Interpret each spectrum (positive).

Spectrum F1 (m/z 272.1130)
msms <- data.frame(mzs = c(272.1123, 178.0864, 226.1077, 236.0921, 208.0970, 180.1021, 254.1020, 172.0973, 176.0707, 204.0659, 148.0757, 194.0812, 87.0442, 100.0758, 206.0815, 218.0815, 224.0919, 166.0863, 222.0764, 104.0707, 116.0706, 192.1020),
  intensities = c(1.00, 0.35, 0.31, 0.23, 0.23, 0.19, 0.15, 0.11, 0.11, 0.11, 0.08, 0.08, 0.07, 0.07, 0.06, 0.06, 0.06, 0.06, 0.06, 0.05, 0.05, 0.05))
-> C12H18NO6+; most likely C12H17NO6 as [M+H]+. No structure assigned. Confidence 0.89. Observed at 90 s.
Peak assignments: 87.0442 C4H7O2+ | 100.0758 C5H10NO+ | 104.0707 C4H10NO2+ | 116.0706 C5H10NO2+ | 148.0757 C9H10NO+ | 166.0863 C9H12NO2+ | 172.0973 C8H14NO3+ | 176.0707 C10H10NO2+ | 178.0864 C10H12NO2+ | 180.1021 C10H14NO2+ | 192.1020 C11H14NO2+ | 194.0812 C10H12NO3+ | 204.0659 C11H10NO3+ | 206.0815 C11H12NO3+ | 208.0970 C11H14NO3+ | 218.0815 C12H12NO3+ | 222.0764 C11H12NO4+ | 224.0919 C11H14NO4+ | 226.1077 C11H16NO4+ | 236.0921 C12H14NO4+ | 254.1020 C12H16NO5+ | 272.1123 C12H18NO6+ (precursor)

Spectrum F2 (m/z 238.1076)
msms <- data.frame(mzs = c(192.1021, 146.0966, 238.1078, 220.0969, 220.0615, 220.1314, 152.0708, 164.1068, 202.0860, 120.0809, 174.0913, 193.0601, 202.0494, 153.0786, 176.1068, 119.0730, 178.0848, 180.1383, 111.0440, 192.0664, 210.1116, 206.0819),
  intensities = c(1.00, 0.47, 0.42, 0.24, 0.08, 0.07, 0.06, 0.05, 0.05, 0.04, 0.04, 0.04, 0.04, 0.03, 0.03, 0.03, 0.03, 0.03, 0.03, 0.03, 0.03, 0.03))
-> C12H16NO4+; most likely C12H15NO4 as [M+H]+. No structure assigned. Confidence 0.97. Observed at 129 s.
Peak assignments: 120.0809 C8H10N+ | 146.0966 C10H12N+ | 152.0708 C8H10NO2+ | 164.1068 C10H14NO+ | 192.1021 C11H14NO2+ | 202.0860 C12H12NO2+ | 220.0969 C12H14NO3+ | 238.1078 C12H16NO4+ (precursor)

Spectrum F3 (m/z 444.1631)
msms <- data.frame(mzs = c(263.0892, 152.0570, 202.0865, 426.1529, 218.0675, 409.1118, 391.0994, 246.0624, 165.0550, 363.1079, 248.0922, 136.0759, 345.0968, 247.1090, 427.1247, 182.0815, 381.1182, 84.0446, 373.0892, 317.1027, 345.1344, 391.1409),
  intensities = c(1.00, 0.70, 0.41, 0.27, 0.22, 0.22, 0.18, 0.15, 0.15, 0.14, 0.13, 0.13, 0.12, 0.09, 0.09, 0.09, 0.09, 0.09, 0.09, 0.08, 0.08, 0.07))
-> C19H22N7O6+; most likely C19H21N7O6 as [M+H]+. No structure assigned. Confidence 0.94. Observed at 137 s.
Peak assignments: 84.0446 C4H6NO+ | 136.0759 C8H10NO+ | 152.0570 C5H6N5O+ | 165.0550 C9H9O3+ | 182.0815 C9H12NO3+ | 202.0865 C12H12NO2+ | 218.0675 C9H8N5O2+ | 246.0624 C10H8N5O3+ | 248.0922 C13H14NO4+ | 263.0892 C10H11N6O3+ | 363.1079 C17H13N7O3+• | 373.0892 C15H13N6O6+ | 426.1529 C19H20N7O5+

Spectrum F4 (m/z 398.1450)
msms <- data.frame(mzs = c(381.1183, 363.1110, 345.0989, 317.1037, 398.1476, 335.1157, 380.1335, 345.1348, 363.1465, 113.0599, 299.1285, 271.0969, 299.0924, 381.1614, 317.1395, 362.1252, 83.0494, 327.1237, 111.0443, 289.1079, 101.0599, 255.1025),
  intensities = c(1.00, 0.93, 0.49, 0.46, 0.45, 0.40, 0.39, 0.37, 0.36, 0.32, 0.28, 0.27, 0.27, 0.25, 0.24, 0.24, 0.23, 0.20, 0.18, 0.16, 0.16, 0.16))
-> The ion is C18H24NO9+. Confidence 0.99. Observed at 158 s.
Peak assignments: 83.0494 C5H7O+ | 101.0599 C5H9O2+ | 111.0443 C6H7O2+ | 113.0599 C6H9O2+ | 255.1025 C16H15O3+ | 271.0969 C16H15O4+ | 289.1079 C16H17O5+ | 299.0924 C17H15O5+ | 380.1335 C18H22NO8+ | 381.1183 C18H21O9+ | 398.1476 C18H24NO9+ (precursor)

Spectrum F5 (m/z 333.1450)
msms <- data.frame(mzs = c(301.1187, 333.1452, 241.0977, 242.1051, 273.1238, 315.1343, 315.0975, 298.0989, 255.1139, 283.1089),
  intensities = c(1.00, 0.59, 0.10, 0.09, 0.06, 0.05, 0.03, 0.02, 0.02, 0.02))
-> C17H21N2O5+; most likely C17H20N2O5 as [M+H]+. No structure assigned. Confidence 0.89. Observed at 165 s.
Peak assignments: 241.0977 C14H13N2O2+ | 273.1238 C15H17N2O3+ | 301.1187 C16H17N2O4+ | 315.1343 C17H19N2O4+ | 333.1452 C17H21N2O5+ (precursor)

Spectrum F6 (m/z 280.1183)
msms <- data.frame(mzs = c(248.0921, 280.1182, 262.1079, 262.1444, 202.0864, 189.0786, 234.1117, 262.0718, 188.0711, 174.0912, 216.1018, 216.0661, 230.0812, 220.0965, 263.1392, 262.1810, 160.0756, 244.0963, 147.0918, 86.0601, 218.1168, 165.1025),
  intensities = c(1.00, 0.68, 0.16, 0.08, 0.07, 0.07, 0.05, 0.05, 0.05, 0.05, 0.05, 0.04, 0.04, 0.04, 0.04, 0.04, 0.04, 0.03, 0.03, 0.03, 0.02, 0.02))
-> The ion is C14H18NO5+. Confidence 1.00. Observed at 171 s.
Peak assignments: 174.0912 C11H12NO+ | 188.0711 C11H10NO2+ | 202.0864 C12H12NO2+ | 216.0661 C12H10NO3+ | 216.1018 C13H14NO2+ | 220.0965 C12H14NO3+ | 230.0812 C13H12NO3+ | 248.0921 C13H14NO4+ | 262.1079 C14H16NO4+ | 280.1182 C14H18NO5+ (precursor)

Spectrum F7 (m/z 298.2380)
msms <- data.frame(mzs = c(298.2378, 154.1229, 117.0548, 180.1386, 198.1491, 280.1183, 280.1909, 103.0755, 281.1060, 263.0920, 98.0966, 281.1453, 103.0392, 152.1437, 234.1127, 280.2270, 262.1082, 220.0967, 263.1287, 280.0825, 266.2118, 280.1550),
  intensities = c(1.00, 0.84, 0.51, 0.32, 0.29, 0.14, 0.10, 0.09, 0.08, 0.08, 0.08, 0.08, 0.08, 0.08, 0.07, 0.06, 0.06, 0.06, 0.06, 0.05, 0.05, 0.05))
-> C17H32NO3+; most likely C17H31NO3 as [M+H]+. No structure assigned. Confidence 0.84. Observed at 198 s.
Peak assignments: 98.0966 C6H12N+ | 103.0392 C4H7O3+ | 103.0755 C5H11O2+ | 117.0548 C5H9O3+ | 152.1437 C10H18N+ | 154.1229 C9H16NO+ | 180.1386 C11H18NO+ | 198.1491 C11H20NO2+ | 266.2118 C16H28NO2+ | 280.2270 C17H30NO2+ | 298.2378 C17H32NO3+ (precursor)

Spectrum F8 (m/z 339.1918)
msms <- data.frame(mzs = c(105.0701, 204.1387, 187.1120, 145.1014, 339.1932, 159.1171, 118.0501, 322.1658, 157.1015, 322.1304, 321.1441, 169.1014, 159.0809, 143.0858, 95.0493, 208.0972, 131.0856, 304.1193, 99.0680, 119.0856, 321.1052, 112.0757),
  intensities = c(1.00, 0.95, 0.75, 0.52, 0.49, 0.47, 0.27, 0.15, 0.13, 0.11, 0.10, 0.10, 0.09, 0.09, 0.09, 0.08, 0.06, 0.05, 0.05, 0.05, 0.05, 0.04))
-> Formula C17H26N2O5 ([M+H]+), rings plus double bonds: 6. No structure assigned. Observed at 201 s.
Peak assignments: 95.0493 C6H7O+ | 105.0701 C8H9+ | 118.0501 C4H8NO3+ | 119.0856 C9H11+ | 131.0856 C10H11+ | 143.0858 C11H11+ | 145.1014 C11H13+ | 157.1015 C12H13+ | 159.0809 C11H11O+ | 159.1171 C12H15+ | 169.1014 C13H13+ | 187.1120 C13H15O+ | 204.1387 C13H18NO+ | 208.0972 C11H14NO3+ | 322.1658 C17H24NO5+ | 339.1932 C17H27N2O5+ (precursor)

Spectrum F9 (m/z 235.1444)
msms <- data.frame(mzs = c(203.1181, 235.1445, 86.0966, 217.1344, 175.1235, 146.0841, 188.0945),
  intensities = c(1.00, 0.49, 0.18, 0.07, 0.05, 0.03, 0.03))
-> C13H19N2O2+; most likely C13H18N2O2 as [M+H]+. No structure assigned. Confidence 0.73. Observed at 203 s.
Peak assignments: 86.0966 C5H12N+ | 175.1235 C11H15N2+ | 203.1181 C12H15N2O+ | 217.1344 C13H17N2O+ | 235.1445 C13H19N2O2+ (precursor)

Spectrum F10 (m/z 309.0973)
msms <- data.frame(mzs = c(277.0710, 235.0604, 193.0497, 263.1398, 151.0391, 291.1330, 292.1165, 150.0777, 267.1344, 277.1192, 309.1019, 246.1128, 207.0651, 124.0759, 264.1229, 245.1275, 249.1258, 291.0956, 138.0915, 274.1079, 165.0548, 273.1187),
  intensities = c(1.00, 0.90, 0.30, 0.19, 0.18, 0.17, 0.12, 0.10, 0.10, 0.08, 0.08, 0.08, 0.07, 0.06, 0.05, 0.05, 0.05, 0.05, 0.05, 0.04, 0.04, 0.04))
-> C15H17O7+; most likely C15H16O7 as [M+H]+. No structure assigned. Confidence 0.97. Observed at 213 s.
Peak assignments: 151.0391 C8H7O3+ | 193.0497 C10H9O4+ | 207.0651 C11H11O4+ | 235.0604 C12H11O5+ | 277.0710 C14H13O6+

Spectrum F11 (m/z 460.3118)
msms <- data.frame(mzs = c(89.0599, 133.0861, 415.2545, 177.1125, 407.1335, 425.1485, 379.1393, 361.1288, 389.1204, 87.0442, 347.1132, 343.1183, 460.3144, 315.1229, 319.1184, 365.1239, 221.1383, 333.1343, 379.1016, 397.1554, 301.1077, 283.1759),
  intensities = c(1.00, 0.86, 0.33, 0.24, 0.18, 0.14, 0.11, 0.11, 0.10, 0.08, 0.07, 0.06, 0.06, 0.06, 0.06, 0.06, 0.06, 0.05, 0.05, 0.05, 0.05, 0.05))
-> C20H46NO10+; most likely C20H42O10 as [M+NH4]+. No structure assigned. Class: Organooxygen compounds. Confidence 0.94. Observed at 224 s.
Peak assignments: 87.0442 C4H7O2+ | 89.0599 C4H9O2+ | 133.0861 C6H13O3+ | 177.1125 C8H17O4+ | 221.1383 C10H21O5+ | 283.1759 C12H27O7+ | 415.2545 C18H39O10+ | 460.3144 C20H46NO10+ (precursor)

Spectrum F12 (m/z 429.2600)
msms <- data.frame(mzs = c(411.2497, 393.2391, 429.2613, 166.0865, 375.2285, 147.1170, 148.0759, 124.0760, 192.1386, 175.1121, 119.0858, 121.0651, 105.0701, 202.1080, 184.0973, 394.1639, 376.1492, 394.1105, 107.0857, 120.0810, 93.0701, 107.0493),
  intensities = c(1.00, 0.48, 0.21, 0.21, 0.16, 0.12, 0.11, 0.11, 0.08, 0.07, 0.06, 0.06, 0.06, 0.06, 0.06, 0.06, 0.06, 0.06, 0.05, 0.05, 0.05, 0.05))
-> C21H37N2O7+; most likely C21H36N2O7 as [M+H]+. No structure assigned. Confidence 0.97. Observed at 238 s.
Peak assignments: 93.0701 C7H9+ | 105.0701 C8H9+ | 107.0493 C7H7O+ | 107.0857 C8H11+ | 119.0858 C9H11+ | 120.0810 C8H10N+ | 121.0651 C8H9O+ | 124.0760 C7H10NO+ | 147.1170 C11H15+ | 148.0759 C9H10NO+ | 166.0865 C9H12NO2+ | 175.1121 C12H15O+ | 184.0973 C9H14NO3+ | 192.1386 C12H18NO+ | 202.1080 C9H16NO4+ | 375.2285 C21H31N2O4+ | 393.2391 C21H33N2O5+ | 411.2497 C21H35N2O6+ | 429.2613 C21H37N2O7+ (precursor)

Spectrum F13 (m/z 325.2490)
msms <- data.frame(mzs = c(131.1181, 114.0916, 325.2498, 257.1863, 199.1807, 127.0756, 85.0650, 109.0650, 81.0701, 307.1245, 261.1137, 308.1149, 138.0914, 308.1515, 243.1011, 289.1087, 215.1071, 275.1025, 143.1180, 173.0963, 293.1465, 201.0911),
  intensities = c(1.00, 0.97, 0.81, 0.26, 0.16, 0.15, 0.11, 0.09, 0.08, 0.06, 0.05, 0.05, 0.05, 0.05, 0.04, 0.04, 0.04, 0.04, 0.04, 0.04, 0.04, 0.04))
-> The ion is C18H33N2O3+. Confidence 1.00. Observed at 240 s.
Peak assignments: 81.0701 C6H9+ | 85.0650 C5H9O+ | 109.0650 C7H9O+ | 114.0916 C6H12NO+ | 127.0756 C7H11O2+ | 131.1181 C6H15N2O+ | 138.0914 C8H12NO+ | 143.1180 C7H15N2O+ | 199.1807 C11H23N2O+ | 257.1863 C13H25N2O3+ | 325.2498 C18H33N2O3+ (precursor)

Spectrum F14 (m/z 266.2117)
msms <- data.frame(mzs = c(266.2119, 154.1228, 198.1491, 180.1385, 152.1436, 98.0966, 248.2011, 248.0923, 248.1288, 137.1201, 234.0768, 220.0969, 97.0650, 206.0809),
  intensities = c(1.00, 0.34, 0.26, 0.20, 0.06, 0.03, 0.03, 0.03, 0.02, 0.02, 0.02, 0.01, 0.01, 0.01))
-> The ion is C16H28NO2+. Confidence 0.99. Observed at 243 s.
Peak assignments: 98.0966 C6H12N+ | 152.1436 C10H18N+ | 154.1228 C9H16NO+ | 180.1385 C11H18NO+ | 198.1491 C11H20NO2+ | 248.2011 C16H26NO+ | 266.2119 C16H28NO2+ (precursor)

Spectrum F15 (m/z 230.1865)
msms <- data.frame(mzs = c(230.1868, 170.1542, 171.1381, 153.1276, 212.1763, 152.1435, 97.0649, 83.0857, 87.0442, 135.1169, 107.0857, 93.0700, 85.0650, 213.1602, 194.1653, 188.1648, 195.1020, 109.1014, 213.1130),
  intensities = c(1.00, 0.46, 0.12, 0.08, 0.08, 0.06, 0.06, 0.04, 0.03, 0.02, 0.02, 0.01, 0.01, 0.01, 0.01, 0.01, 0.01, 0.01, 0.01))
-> C11H24N3O2+; most likely C11H23N3O2 as [M+H]+. No structure assigned. Confidence 0.99. Observed at 247 s.
Peak assignments: 83.0857 C6H11+ | 87.0442 C4H7O2+ | 97.0649 C6H9O+ | 152.1435 C10H18N+ | 153.1276 C10H17O+ | 170.1542 C10H20NO+ | 171.1381 C10H19O2+ | 212.1763 C11H22N3O+ | 230.1868 C11H24N3O2+ (precursor)

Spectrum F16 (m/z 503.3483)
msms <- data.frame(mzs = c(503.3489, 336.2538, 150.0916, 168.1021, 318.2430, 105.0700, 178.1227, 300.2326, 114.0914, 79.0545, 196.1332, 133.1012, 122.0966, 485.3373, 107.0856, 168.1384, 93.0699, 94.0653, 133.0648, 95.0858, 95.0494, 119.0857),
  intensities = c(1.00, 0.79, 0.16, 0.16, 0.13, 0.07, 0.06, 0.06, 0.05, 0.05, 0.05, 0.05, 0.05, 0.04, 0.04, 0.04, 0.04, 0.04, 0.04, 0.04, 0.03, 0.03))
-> The ion is C29H47N2O5+. Confidence 0.97. Observed at 300 s.
Peak assignments: 79.0545 C6H7+ | 93.0699 C7H9+ | 94.0653 C6H8N+ | 95.0494 C6H7O+ | 95.0858 C7H11+ | 105.0700 C8H9+ | 107.0856 C8H11+ | 114.0914 C6H12NO+ | 122.0966 C8H12N+ | 133.0648 C9H9O+ | 133.1012 C10H13+ | 150.0916 C9H12NO+ | 168.1021 C9H14NO2+ | 168.1384 C10H18NO+ | 178.1227 C11H16NO+ | 196.1332 C11H18NO2+ | 300.2326 C20H30NO+ | 318.2430 C20H32NO2+ | 336.2538 C20H34NO3+ | 485.3373 C29H45N2O4+ | 503.3489 C29H47N2O5+ (precursor)

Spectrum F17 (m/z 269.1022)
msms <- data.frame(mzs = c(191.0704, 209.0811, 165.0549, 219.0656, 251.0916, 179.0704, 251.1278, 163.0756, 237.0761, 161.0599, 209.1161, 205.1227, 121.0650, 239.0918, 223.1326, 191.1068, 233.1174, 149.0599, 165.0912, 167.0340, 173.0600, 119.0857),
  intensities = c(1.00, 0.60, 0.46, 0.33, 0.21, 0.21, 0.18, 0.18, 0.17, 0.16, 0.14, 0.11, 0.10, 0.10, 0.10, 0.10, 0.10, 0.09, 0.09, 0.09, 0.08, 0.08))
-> C13H17O6+; most likely C13H16O6 as [M+H]+. No structure assigned. Confidence 0.95. Observed at 314 s.
Peak assignments: 119.0857 C9H11+ | 121.0650 C8H9O+ | 149.0599 C9H9O2+ | 161.0599 C10H9O2+ | 163.0756 C10H11O2+ | 165.0549 C9H9O3+ | 165.0912 C10H13O2+ | 167.0340 C8H7O4+ | 173.0600 C11H9O2+ | 179.0704 C10H11O3+ | 191.0704 C11H11O3+ | 191.1068 C12H15O2+ | 209.0811 C11H13O4+ | 219.0656 C12H11O4+ | 237.0761 C12H13O5+ | 239.0918 C12H15O5+ | 251.0916 C13H15O5+

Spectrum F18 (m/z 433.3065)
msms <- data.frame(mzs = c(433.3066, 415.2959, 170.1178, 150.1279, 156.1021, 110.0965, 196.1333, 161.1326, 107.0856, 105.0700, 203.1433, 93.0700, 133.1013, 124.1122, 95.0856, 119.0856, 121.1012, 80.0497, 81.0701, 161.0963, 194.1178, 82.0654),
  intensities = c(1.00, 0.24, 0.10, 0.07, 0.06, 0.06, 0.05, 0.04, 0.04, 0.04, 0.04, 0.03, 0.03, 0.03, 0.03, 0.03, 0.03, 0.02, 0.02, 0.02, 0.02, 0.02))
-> The ion is C25H41N2O4+. Confidence 0.99. Observed at 321 s.
Peak assignments: 80.0497 C5H6N+ | 81.0701 C6H9+ | 82.0654 C5H8N+ | 93.0700 C7H9+ | 95.0856 C7H11+ | 105.0700 C8H9+ | 107.0856 C8H11+ | 110.0965 C7H12N+ | 119.0856 C9H11+ | 121.1012 C9H13+ | 124.1122 C8H14N+ | 133.1013 C10H13+ | 150.1279 C10H16N+ | 156.1021 C8H14NO2+ | 161.0963 C11H13O+ | 161.1326 C12H17+ | 170.1178 C9H16NO2+ | 194.1178 C11H16NO2+ | 196.1333 C11H18NO2+ | 203.1433 C14H19O+ | 415.2959 C25H39N2O3+ | 433.3066 C25H41N2O4+ (precursor)

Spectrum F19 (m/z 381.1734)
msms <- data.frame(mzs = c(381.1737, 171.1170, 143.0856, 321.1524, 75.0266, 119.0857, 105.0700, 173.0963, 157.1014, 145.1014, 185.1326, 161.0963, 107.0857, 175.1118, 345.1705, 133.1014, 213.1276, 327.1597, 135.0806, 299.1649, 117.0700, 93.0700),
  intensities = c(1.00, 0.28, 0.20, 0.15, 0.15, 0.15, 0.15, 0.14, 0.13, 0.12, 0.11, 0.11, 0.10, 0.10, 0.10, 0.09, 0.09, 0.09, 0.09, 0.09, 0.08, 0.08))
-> Formula only (level 4): ion C20H29O5S+; adduct uncertain. Observed at 324 s.
Peak assignments: 75.0266 C3H7S+ | 93.0700 C7H9+ | 105.0700 C8H9+ | 107.0857 C8H11+ | 117.0700 C9H9+ | 119.0857 C9H11+ | 133.1014 C10H13+ | 135.0806 C9H11O+ | 143.0856 C11H11+ | 145.1014 C11H13+ | 157.1014 C12H13+ | 161.0963 C11H13O+ | 171.1170 C13H15+ | 173.0963 C12H13O+ | 175.1118 C12H15O+ | 185.1326 C14H17+ | 213.1276 C15H17O+ | 299.1649 C19H23O3+ | 321.1524 C18H25O3S+ | 327.1597 C20H23O4+ | 345.1705 C20H25O5+ | 381.1737 C20H29O5S+ (precursor)

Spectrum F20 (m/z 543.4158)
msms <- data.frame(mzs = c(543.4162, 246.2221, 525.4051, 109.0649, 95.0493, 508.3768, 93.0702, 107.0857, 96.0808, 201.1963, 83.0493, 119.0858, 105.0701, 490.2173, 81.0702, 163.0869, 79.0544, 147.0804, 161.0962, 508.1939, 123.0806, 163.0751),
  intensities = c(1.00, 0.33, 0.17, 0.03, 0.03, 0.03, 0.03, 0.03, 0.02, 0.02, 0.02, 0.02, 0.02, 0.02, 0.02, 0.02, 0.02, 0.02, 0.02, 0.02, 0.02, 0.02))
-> The ion is C33H55N2O4+. Confidence 0.99. Observed at 324 s.
Peak assignments: 79.0544 C6H7+ | 81.0702 C6H9+ | 83.0493 C5H7O+ | 93.0702 C7H9+ | 95.0493 C6H7O+ | 96.0808 C6H10N+ | 105.0701 C8H9+ | 107.0857 C8H11+ | 109.0649 C7H9O+ | 119.0858 C9H11+ | 123.0806 C8H11O+ | 147.0804 C10H11O+ | 161.0962 C11H13O+ | 163.0751 C10H11O2+ | 163.0869 C9H11N2O+ | 201.1963 C11H25N2O+ | 246.2221 C17H28N+ | 525.4051 C33H53N2O3+ | 543.4162 C33H55N2O4+ (precursor)

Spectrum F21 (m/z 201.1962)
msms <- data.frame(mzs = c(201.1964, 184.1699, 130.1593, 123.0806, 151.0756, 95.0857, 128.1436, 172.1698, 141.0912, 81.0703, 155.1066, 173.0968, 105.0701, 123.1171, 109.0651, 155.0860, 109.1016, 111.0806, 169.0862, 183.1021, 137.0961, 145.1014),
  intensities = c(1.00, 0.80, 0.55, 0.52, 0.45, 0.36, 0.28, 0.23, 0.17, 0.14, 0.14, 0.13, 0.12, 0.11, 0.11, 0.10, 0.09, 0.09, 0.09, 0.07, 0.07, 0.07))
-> C11H25N2O+; most likely C11H24N2O as [M+H]+. No structure assigned. Class: Carboxylic acids and derivatives. Confidence 0.91. Observed at 328 s.
Ranked candidates for C11H24N2O [M+H]+: 3-amino-N-octylpropanamide, CCCCCCCCNC(=O)CCN (0.46) | other (0.54)
Peak assignments: 81.0703 C6H9+ | 95.0857 C7H11+ | 105.0701 C8H9+ | 109.0651 C7H9O+ | 109.1016 C8H13+ | 123.1171 C9H15+ | 128.1436 C8H18N+ | 130.1593 C8H20N+ | 172.1698 C10H22NO+ | 184.1699 C11H22NO+ | 201.1964 C11H25N2O+ (precursor)

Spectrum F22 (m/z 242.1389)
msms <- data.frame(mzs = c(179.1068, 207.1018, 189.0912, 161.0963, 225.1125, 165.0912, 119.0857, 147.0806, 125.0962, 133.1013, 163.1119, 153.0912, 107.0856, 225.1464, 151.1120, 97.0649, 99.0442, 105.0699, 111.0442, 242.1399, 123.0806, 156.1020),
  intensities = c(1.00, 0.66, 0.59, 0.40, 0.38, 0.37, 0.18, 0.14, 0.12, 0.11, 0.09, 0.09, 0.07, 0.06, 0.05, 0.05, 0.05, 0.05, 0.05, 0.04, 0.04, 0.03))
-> C12H20NO4+; most likely C12H16O4 as [M+NH4]+. No structure assigned. Confidence 0.95. Observed at 330 s.
Peak assignments: 97.0649 C6H9O+ | 99.0442 C5H7O2+ | 105.0699 C8H9+ | 107.0856 C8H11+ | 111.0442 C6H7O2+ | 119.0857 C9H11+ | 125.0962 C8H13O+ | 133.1013 C10H13+ | 147.0806 C10H11O+ | 151.1120 C10H15O+ | 153.0912 C9H13O2+ | 161.0963 C11H13O+ | 163.1119 C11H15O+ | 165.0912 C10H13O2+ | 179.1068 C11H15O2+ | 189.0912 C12H13O2+ | 207.1018 C12H15O3+ | 225.1125 C12H17O4+ | 242.1399 C12H20NO4+ (precursor)

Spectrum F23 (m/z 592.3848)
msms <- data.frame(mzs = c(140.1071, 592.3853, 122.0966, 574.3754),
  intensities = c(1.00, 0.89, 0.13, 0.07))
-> The ion is C33H54NO8+. Confidence 0.91. Observed at 335 s.
Peak assignments: 122.0966 C8H12N+ | 140.1071 C8H14NO+ | 574.3754 C33H52NO7+ | 592.3853 C33H54NO8+ (precursor)

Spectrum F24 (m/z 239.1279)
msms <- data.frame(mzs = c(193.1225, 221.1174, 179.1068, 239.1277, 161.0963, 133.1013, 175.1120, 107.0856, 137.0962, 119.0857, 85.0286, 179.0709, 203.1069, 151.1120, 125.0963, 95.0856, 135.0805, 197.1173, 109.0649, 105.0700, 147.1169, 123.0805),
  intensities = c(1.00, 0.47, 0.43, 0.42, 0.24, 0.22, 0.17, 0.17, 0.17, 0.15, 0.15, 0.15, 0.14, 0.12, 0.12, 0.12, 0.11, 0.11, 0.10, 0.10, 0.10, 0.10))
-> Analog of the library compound (CC(C(=O)O)=C1CCC2(C)CCC(=O)C(C)C2C1=O); mass difference -26.0157, -C2H2. Formula C13H18O4, [M+H]+. The link is tentative. Observed at 355 s.
Peak assignments: 95.0856 C7H11+ | 105.0700 C8H9+ | 107.0856 C8H11+ | 109.0649 C7H9O+ | 119.0857 C9H11+ | 123.0805 C8H11O+ | 133.1013 C10H13+ | 135.0805 C9H11O+ | 137.0962 C9H13O+ | 147.1169 C11H15+ | 151.1120 C10H15O+ | 161.0963 C11H13O+ | 175.1120 C12H15O+ | 179.1068 C11H15O2+ | 193.1225 C12H17O2+ | 203.1069 C13H15O2+ | 221.1174 C13H17O3+ | 239.1277 C13H19O4+ (precursor)

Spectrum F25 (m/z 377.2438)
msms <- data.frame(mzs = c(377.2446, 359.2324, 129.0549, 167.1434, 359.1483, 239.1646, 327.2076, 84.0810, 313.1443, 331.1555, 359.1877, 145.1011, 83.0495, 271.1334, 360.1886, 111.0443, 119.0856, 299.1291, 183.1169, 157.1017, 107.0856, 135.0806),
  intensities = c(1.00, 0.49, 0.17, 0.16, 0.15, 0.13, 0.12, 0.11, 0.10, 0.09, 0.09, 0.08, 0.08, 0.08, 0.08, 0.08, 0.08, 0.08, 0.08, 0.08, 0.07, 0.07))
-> C21H33N2O4+; most likely C21H32N2O4 as [M+H]+. No structure assigned. Confidence 0.80. Observed at 360 s.
Peak assignments: 83.0495 C5H7O+ | 84.0810 C5H10N+ | 107.0856 C8H11+ | 111.0443 C6H7O2+ | 119.0856 C9H11+ | 129.0549 C6H9O3+ | 135.0806 C9H11O+ | 145.1011 C11H13+ | 157.1017 C12H13+ | 167.1434 C11H19O+ | 183.1169 C14H15+ | 239.1646 C14H23O3+ | 327.2076 C20H27N2O2+ | 359.2324 C21H31N2O3+ | 377.2446 C21H33N2O4+ (precursor)

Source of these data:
Source given for the study: Ocean Environmental Samples
Mass spectrometer: Q Exactive
Method: Q Exactive LC-MS
Dataset: 220420 PlumesBlooms EnvMetabOrbi
